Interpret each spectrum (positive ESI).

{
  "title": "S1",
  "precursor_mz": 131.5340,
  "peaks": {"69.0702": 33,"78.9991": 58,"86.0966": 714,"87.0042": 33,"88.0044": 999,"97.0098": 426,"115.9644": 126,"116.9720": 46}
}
No annotation. Observed at 7.4 min.

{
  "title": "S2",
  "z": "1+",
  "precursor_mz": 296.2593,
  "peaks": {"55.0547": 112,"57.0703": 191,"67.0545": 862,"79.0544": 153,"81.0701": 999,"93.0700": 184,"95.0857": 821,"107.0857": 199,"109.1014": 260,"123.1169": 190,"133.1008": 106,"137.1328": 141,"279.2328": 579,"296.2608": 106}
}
Ion formula C18H34NO2+; adduct and structure open. (p = 1.00). Observed at 7.5 min.
Peak formulas, by exact mass: 296.2608: C18H34NO2+ (precursor); 279.2328: C18H31O2+ (NH3 lost); 137.1328: C10H17+; 133.1008: C10H13+; 123.1169: C9H15+; 109.1014: C8H13+; 107.0857: C8H11+; 95.0857: C7H11+; 93.0700: C7H9+; 81.0701: C6H9+; 79.0544: C6H7+; 67.0545: C5H7+; 57.0703: C4H9+; 55.0547: C4H7+

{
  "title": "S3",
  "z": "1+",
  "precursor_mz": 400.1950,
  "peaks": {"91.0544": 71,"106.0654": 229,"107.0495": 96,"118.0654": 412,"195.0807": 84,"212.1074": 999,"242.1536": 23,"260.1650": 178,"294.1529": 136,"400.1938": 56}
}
Level 4: C23H29NO3S | [M+H]+. Observed at 7.5 min.
Peak formulas, by exact mass: 400.1938: C23H30NO3S+ (precursor); 294.1529: C16H24NO2S+; 260.1650: C16H22NO2+; 212.1074: C14H14NO+; 195.0807: C14H11O+; 118.0654: C8H8N+; 107.0495: C7H7O+; 106.0654: C7H8N+; 91.0544: C7H7+

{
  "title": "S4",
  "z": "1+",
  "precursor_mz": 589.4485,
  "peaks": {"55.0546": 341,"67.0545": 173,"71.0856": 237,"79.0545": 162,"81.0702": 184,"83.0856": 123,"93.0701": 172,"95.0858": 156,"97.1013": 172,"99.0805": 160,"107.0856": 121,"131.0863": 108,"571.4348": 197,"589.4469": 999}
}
Ion formula C36H61O6+; adduct and structure open. (p = 0.97). Observed at 7.5 min.
Peak formulas, by exact mass: 589.4469: C36H61O6+ (precursor); 571.4348: C36H59O5+ (H2O lost); 131.0863: C10H11+; 107.0856: C8H11+; 99.0805: C6H11O+; 97.1013: C7H13+; 95.0858: C7H11+; 93.0701: C7H9+; 83.0856: C6H11+; 81.0702: C6H9+; 79.0545: C6H7+; 71.0856: C5H11+; 67.0545: C5H7+; 55.0546: C4H7+

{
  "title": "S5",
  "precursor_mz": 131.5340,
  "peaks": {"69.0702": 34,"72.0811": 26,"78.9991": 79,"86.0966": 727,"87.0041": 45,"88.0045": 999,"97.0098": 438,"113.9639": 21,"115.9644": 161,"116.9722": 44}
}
No confident match or formula. Observed at 7.5 min.

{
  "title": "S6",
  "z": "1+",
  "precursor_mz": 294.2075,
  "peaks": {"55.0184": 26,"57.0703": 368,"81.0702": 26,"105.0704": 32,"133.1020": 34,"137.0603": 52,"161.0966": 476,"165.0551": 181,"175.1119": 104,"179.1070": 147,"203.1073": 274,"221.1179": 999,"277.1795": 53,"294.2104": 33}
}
Ion formula C17H28NO3+; adduct and structure open. Class: Benzene and substituted derivatives. (p = 1.00). Observed at 7.5 min.
Peak formulas, by exact mass: 294.2104: C17H28NO3+ (precursor); 277.1795: C17H25O3+ (NH3 lost); 221.1179: C13H17O3+ (C4H11N lost); 179.1070: C11H15O2+; 175.1119: C12H15O+; 165.0551: C9H9O3+; 161.0966: C11H13O+; 137.0603: C8H9O2+; 57.0703: C4H9+

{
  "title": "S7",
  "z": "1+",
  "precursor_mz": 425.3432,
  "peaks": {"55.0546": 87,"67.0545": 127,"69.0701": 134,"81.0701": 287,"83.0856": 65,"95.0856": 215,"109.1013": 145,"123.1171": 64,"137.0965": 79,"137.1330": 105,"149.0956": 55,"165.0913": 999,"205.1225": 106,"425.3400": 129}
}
Ion formula C29H45O2+; adduct and structure open. (p = 1.00). Observed at 7.6 min.
Peak formulas, by exact mass: 425.3400: C29H45O2+ (precursor); 205.1225: C13H17O2+; 165.0913: C10H13O2+; 149.0956: C10H13O+; 137.1330: C10H17+; 137.0965: C9H13O+; 123.1171: C9H15+; 109.1013: C8H13+; 95.0856: C7H11+; 83.0856: C6H11+; 81.0701: C6H9+; 69.0701: C5H9+; 67.0545: C5H7+; 55.0546: C4H7+

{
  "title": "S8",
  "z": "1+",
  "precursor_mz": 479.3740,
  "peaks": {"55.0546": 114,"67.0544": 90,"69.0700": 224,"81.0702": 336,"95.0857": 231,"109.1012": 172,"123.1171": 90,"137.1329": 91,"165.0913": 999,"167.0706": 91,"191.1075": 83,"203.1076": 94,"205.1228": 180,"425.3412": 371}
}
Ion formula C29H51O5+; adduct and structure open. Class: Prenol lipids. (p = 1.00). Observed at 7.6 min.
Peak formulas, by exact mass: 425.3412: C29H45O2+ (3 H2O lost); 205.1228: C13H17O2+; 203.1076: C13H15O2+; 191.1075: C12H15O2+; 167.0706: C9H11O3+; 165.0913: C10H13O2+; 137.1329: C10H17+; 123.1171: C9H15+; 109.1012: C8H13+; 95.0857: C7H11+; 81.0702: C6H9+; 69.0700: C5H9+; 67.0544: C5H7+; 55.0546: C4H7+

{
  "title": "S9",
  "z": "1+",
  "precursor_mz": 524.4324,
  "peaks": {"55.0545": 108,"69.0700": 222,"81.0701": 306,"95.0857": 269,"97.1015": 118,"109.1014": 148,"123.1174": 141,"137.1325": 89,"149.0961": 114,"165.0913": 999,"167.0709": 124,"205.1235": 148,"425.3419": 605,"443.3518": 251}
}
Tentative composition C31H58NO5+. (p = 0.82). Observed at 7.6 min.
Peak formulas, by exact mass: 443.3518: C29H47O3+ (C2H11NO2 lost); 425.3419: C29H45O2+ (C2H13NO3 lost); 205.1235: C13H17O2+; 167.0709: C9H11O3+; 165.0913: C10H13O2+; 149.0961: C10H13O+; 137.1325: C10H17+; 123.1174: C9H15+; 109.1014: C8H13+; 97.1015: C7H13+; 95.0857: C7H11+; 81.0701: C6H9+; 69.0700: C5H9+; 55.0545: C4H7+

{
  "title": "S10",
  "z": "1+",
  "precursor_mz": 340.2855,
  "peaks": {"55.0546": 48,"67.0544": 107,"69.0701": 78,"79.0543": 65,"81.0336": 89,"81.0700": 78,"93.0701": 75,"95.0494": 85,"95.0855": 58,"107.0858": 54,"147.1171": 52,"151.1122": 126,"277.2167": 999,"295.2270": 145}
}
Ion formula C20H38NO3+; adduct and structure open. (p = 1.00). Observed at 7.7 min.
Peak formulas, by exact mass: 295.2270: C18H31O3+ (C2H7N lost); 277.2167: C18H29O2+ (C2H9NO lost); 151.1122: C10H15O+; 147.1171: C11H15+; 107.0858: C8H11+; 95.0855: C7H11+; 95.0494: C6H7O+; 93.0701: C7H9+; 81.0700: C6H9+; 81.0336: C5H5O+; 79.0543: C6H7+; 69.0701: C5H9+; 67.0544: C5H7+; 55.0546: C4H7+

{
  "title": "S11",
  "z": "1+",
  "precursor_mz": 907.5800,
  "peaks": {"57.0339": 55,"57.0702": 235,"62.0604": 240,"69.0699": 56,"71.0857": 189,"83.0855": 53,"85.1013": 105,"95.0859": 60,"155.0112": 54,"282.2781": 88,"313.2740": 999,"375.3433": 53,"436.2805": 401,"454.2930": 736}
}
Ion formula C42H89N2O14P2+; adduct and structure open. Class: Glycerophospholipids. (p = 0.99). Observed at 7.7 min.
Peak formulas, by exact mass: 454.2930: C21H45NO7P+; 313.2740: C19H37O3+; 155.0112: C3H8O5P+; 95.0859: C7H11+; 85.1013: C6H13+; 83.0855: C6H11+; 71.0857: C5H11+; 69.0699: C5H9+; 62.0604: C2H8NO+; 57.0702: C4H9+; 57.0339: C3H5O+

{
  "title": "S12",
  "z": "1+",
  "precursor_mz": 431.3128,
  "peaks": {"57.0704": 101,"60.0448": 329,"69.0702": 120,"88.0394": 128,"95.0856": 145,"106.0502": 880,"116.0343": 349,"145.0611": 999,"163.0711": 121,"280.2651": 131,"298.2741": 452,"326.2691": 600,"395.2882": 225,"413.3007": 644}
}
Ion formula C22H43N2O6+; adduct and structure open. (p = 1.00). Observed at 7.7 min.
Peak formulas, by exact mass: 413.3007: C22H41N2O5+ (H2O lost); 326.2691: C19H36NO3+; 298.2741: C18H36NO2+; 280.2651: C18H34NO+; 163.0711: C5H11N2O4+; 145.0611: C5H9N2O3+; 116.0343: C4H6NO3+; 106.0502: C3H8NO3+; 95.0856: C7H11+; 88.0394: C3H6NO2+; 69.0702: C5H9+; 60.0448: C2H6NO+; 57.0704: C4H9+

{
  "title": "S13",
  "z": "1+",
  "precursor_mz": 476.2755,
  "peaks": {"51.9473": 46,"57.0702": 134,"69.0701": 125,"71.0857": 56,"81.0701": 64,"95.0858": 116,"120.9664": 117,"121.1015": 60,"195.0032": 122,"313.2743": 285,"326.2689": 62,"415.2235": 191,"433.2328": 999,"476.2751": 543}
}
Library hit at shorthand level: LPE 16:0 | C21H44NO7P | [M+Na]+. Observed at 7.7 min.
Peak formulas, by exact mass: 476.2751: C21H44NNaO7P+ (precursor); 433.2328: C19H39NaO7P+ (C2H5N lost); 415.2235: C19H37NaO6P+ (C2H7NO lost); 313.2743: C19H37O3+; 195.0032: C3H9NaO6P+; 95.0858: C7H11+; 81.0701: C6H9+; 71.0857: C5H11+; 69.0701: C5H9+; 57.0702: C4H9+

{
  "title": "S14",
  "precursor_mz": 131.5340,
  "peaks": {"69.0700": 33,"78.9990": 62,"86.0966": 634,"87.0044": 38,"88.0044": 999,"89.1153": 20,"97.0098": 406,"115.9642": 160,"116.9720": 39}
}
Unknown. Observed at 7.7 min.

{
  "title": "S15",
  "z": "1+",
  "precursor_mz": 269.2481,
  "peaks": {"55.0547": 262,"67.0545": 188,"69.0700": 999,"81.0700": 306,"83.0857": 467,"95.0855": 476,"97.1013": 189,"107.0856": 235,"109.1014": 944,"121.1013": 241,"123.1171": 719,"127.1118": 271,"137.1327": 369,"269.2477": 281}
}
C17H33O2+; most likely C17H32O2 as [M+H]+. No structure assigned. (p = 0.85). Observed at 7.7 min.
Candidates for C17H32O2 [M+H]+, with the chance of each: CC(O)CC1C(C)(O)CCC2C(C)(C)CCCC21C 16%; not listed 84%
Peak formulas, by exact mass: 269.2477: C17H33O2+ (precursor); 137.1327: C10H17+; 127.1118: C8H15O+; 123.1171: C9H15+; 121.1013: C9H13+; 109.1014: C8H13+; 107.0856: C8H11+; 97.1013: C7H13+; 95.0855: C7H11+; 83.0857: C6H11+; 81.0700: C6H9+; 69.0700: C5H9+; 67.0545: C5H7+; 55.0547: C4H7+

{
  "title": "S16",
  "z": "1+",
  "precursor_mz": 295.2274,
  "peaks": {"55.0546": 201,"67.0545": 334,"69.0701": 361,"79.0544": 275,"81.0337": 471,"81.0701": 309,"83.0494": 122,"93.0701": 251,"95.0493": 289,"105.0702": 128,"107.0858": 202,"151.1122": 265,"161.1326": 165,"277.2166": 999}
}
Ion formula C18H31O3+; adduct and structure open. (p = 1.00). Observed at 7.8 min.
Peak formulas, by exact mass: 277.2166: C18H29O2+ (H2O lost); 161.1326: C12H17+; 151.1122: C10H15O+; 107.0858: C8H11+; 105.0702: C8H9+; 95.0493: C6H7O+; 93.0701: C7H9+; 83.0494: C5H7O+; 81.0701: C6H9+; 81.0337: C5H5O+; 79.0544: C6H7+; 69.0701: C5H9+; 67.0545: C5H7+; 55.0546: C4H7+

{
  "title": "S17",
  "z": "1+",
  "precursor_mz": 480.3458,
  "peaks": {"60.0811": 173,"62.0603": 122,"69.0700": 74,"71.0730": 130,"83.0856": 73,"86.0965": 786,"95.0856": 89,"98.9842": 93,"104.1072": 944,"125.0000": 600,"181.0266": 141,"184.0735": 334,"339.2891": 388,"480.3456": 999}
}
C24H51NO6P+; most likely C24H50NO6P as [M+H]+. No structure assigned. Class: Glycerophospholipids. (p = 0.92). Observed at 7.8 min.
Peak formulas, by exact mass: 480.3456: C24H51NO6P+ (precursor); 339.2891: C21H39O3+; 184.0735: C5H15NO4P+; 181.0266: C5H10O5P+; 125.0000: C2H6O4P+; 104.1072: C5H14NO+; 98.9842: H4O4P+; 95.0856: C7H11+; 86.0965: C5H12N+; 83.0856: C6H11+; 69.0700: C5H9+; 62.0603: C2H8NO+; 60.0811: C3H10N+

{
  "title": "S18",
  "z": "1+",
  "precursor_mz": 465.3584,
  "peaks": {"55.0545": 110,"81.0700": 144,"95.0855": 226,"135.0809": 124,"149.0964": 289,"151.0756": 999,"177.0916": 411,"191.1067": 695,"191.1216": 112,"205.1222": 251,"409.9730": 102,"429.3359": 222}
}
C28H49O5+; most likely C28H48O5 as [M+H]+. No structure assigned. Class: Prenol lipids. (p = 0.91). Observed at 7.9 min.
Candidates for C28H48O5 [M+H]+, with the chance of each: Cc1c(O)cc2c(c1C)OC(C)(CCCC(C)CCCC(C)(O)CCC(O)C(C)(C)O)CC2 (in silico) 13%; Cc1cc(O)c(C)c(CCC(C)(O)CCCC(C)CCCC(C)CCCC(C)C(=O)O)c1O (in silico) 3%; not listed 84%
Peak formulas, by exact mass: 429.3359: C28H45O3+ (2 H2O lost); 205.1222: C13H17O2+; 191.1067: C12H15O2+; 177.0916: C11H13O2+; 151.0756: C9H11O2+; 149.0964: C10H13O+; 135.0809: C9H11O+; 95.0855: C7H11+; 81.0700: C6H9+; 55.0545: C4H7+

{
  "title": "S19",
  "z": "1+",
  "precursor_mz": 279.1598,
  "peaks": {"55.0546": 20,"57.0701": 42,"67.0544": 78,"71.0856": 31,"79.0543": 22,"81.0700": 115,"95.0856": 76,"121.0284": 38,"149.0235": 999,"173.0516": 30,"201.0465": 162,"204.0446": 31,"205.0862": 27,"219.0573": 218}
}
C16H22O4, [M+H]+: Dibutyl phthalate or an isomer (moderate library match). CCCCOC(=O)c1ccccc1C(=O)OCCCC. Observed at 7.9 min.
Peak formulas, by exact mass: 149.0235: C8H5O3+; 121.0284: C7H5O2+; 95.0856: C7H11+; 81.0700: C6H9+; 79.0543: C6H7+; 67.0544: C5H7+; 57.0701: C4H9+; 55.0546: C4H7+

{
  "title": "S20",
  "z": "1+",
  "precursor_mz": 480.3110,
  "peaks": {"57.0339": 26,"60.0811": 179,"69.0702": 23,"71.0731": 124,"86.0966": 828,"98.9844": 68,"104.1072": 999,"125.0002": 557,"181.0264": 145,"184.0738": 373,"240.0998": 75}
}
Lipid: LPC 15:1 (C23H46NO7P, [M+H]+). Observed at 7.9 min.
Peak formulas, by exact mass: 240.0998: C8H19NO5P+; 184.0738: C5H15NO4P+; 181.0264: C5H10O5P+; 125.0002: C2H6O4P+; 104.1072: C5H14NO+; 98.9844: H4O4P+; 86.0966: C5H12N+; 60.0811: C3H10N+

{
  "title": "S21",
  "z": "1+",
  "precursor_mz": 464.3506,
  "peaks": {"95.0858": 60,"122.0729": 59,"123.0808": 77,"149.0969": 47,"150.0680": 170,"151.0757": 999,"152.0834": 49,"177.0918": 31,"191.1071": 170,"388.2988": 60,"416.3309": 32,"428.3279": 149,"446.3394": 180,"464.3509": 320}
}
Ion formula C24H51NO5P+; adduct and structure open. Another ion of the same compound would help confirm this. (p = 0.92). Observed at 7.9 min.
Peak formulas, by exact mass: 464.3509: C24H51NO5P+ (precursor); 446.3394: C24H49NO4P+ (H2O lost); 428.3279: C24H47NO3P+ (2 H2O lost); 388.2988: C21H43NO3P+ (C3H8O2 lost); 191.1071: C12H15O2+; 151.0757: C9H11O2+; 149.0969: C10H13O+; 123.0808: C8H11O+; 95.0858: C7H11+

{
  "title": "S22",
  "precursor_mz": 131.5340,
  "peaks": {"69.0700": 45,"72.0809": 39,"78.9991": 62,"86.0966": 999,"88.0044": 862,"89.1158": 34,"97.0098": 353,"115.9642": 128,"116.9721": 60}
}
No confident match or formula. Observed at 8.0 min.

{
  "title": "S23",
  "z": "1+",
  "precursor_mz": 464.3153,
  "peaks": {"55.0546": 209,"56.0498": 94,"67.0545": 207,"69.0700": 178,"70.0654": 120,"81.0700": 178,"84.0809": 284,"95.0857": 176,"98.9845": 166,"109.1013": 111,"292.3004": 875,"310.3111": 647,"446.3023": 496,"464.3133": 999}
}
C23H47NO6P+; most likely C23H46NO6P as [M+H]+. No structure assigned. Class: Glycerophospholipids. (p = 0.95). Observed at 8.0 min.
Candidates for C23H46NO6P [M+H]+, with the chance of each: CCCCCC=CCC=CCCCCCCCCNCCOP(=O)(O)OCC(O)CO (in silico) 13%; not listed 87%
Peak formulas, by exact mass: 464.3133: C23H47NO6P+ (precursor); 446.3023: C23H45NO5P+ (H2O lost); 310.3111: C20H40NO+; 292.3004: C20H38N+; 109.1013: C8H13+; 98.9845: H4O4P+; 95.0857: C7H11+; 84.0809: C5H10N+; 81.0700: C6H9+; 70.0654: C4H8N+; 69.0700: C5H9+; 67.0545: C5H7+; 56.0498: C3H6N+; 55.0546: C4H7+

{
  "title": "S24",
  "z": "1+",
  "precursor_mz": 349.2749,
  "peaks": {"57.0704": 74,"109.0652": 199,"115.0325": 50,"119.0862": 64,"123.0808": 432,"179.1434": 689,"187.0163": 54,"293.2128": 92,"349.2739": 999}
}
Ion formula C22H37O3+; adduct and structure open. (p = 1.00). Observed at 8.0 min.
Peak formulas, by exact mass: 349.2739: C22H37O3+ (precursor); 293.2128: C18H29O3+ (C4H8 lost); 179.1434: C12H19O+; 123.0808: C8H11O+; 119.0862: C9H11+; 109.0652: C7H9O+; 57.0704: C4H9+

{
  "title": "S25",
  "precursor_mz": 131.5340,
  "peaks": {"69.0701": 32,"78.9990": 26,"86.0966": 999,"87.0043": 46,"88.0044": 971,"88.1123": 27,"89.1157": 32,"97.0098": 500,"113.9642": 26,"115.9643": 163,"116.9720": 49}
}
Unassigned. Observed at 8.1 min.

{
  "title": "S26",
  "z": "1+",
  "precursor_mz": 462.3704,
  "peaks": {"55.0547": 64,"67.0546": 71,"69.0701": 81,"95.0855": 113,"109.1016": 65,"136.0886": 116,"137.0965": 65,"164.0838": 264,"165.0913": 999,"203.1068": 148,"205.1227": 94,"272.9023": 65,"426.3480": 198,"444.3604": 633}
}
Formula C27H47N3O3 ([M+H]+), rings plus double bonds: 6. No structure assigned. Observed at 8.1 min.
Peak formulas, by exact mass: 444.3604: C27H46N3O2+ (H2O lost); 426.3480: C27H44N3O+ (2 H2O lost); 205.1227: C13H17O2+; 203.1068: C13H15O2+; 165.0913: C10H13O2+; 164.0838: C10H12O2+•; 137.0965: C9H13O+; 136.0886: C9H12O+•; 109.1016: C8H13+; 95.0855: C7H11+; 69.0701: C5H9+; 67.0546: C5H7+; 55.0547: C4H7+

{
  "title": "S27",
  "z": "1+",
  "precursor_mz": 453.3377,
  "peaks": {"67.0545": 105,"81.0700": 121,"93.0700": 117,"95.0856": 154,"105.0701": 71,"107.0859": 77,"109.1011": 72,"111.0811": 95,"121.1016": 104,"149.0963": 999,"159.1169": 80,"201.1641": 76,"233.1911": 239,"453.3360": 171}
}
Ion formula C30H45O3+; adduct and structure open. (p = 1.00). Observed at 8.1 min.
Peak formulas, by exact mass: 453.3360: C30H45O3+ (precursor); 233.1911: C16H25O+; 201.1641: C15H21+; 159.1169: C12H15+; 149.0963: C10H13O+; 121.1016: C9H13+; 111.0811: C7H11O+; 109.1011: C8H13+; 107.0859: C8H11+; 105.0701: C8H9+; 95.0856: C7H11+; 93.0700: C7H9+; 81.0700: C6H9+; 67.0545: C5H7+

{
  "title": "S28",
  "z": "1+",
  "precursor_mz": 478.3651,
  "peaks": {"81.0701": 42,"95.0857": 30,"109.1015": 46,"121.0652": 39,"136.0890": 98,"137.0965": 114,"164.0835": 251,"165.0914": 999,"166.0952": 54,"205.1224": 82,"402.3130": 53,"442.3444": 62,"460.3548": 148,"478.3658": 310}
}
Formula only (level 4): C27H47N3O4, [M+H]+. Observed at 8.2 min.
Peak formulas, by exact mass: 478.3658: C27H48N3O4+ (precursor); 460.3548: C27H46N3O3+ (H2O lost); 442.3444: C27H44N3O2+ (2 H2O lost); 402.3130: C24H40N3O2+ (C3H8O2 lost); 205.1224: C13H17O2+; 165.0914: C10H13O2+; 164.0835: C10H12O2+•; 137.0965: C9H13O+; 109.1015: C8H13+; 81.0701: C6H9+

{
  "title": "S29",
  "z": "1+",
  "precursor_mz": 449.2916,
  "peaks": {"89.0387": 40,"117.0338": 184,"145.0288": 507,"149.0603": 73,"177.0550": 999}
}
C26H41O6+; most likely C26H40O6 as [M+H]+. No structure assigned. (p = 1.00). Observed at 8.2 min.
Candidates for C26H40O6 [M+H]+, with the chance of each: 16-feruloyloxypalmitic acid, COc1cc(C=CC(=O)OCCCCCCCCCCCCCCCC(=O)O)ccc1O 48%; COC(=O)CCCCCCCCCCCCCCOC(=O)C=Cc1ccc(O)c(OC)c1 (in silico) 3%; not listed 49%
Peak formulas, by exact mass: 177.0550: C10H9O3+; 149.0603: C9H9O2+; 145.0288: C9H5O2+; 117.0338: C8H5O+; 89.0387: C7H5+

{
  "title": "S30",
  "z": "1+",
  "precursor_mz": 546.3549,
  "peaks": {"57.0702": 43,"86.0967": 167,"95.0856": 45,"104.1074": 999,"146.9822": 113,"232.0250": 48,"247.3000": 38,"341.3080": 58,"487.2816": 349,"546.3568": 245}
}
C26H54NO7P, seen as [M+Na]+: LPC 18:0. Branching and the place of the chain on the backbone are not determined. Observed at 8.3 min.
Peak formulas, by exact mass: 546.3568: C26H54NNaO7P+ (precursor); 487.2816: C23H45NaO7P+ (C3H9N lost); 146.9822: C2H5NaO4P+; 104.1074: C5H14NO+; 95.0856: C7H11+; 86.0967: C5H12N+

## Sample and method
Species: Mus musculus
Acquired on: Q Exactive
Study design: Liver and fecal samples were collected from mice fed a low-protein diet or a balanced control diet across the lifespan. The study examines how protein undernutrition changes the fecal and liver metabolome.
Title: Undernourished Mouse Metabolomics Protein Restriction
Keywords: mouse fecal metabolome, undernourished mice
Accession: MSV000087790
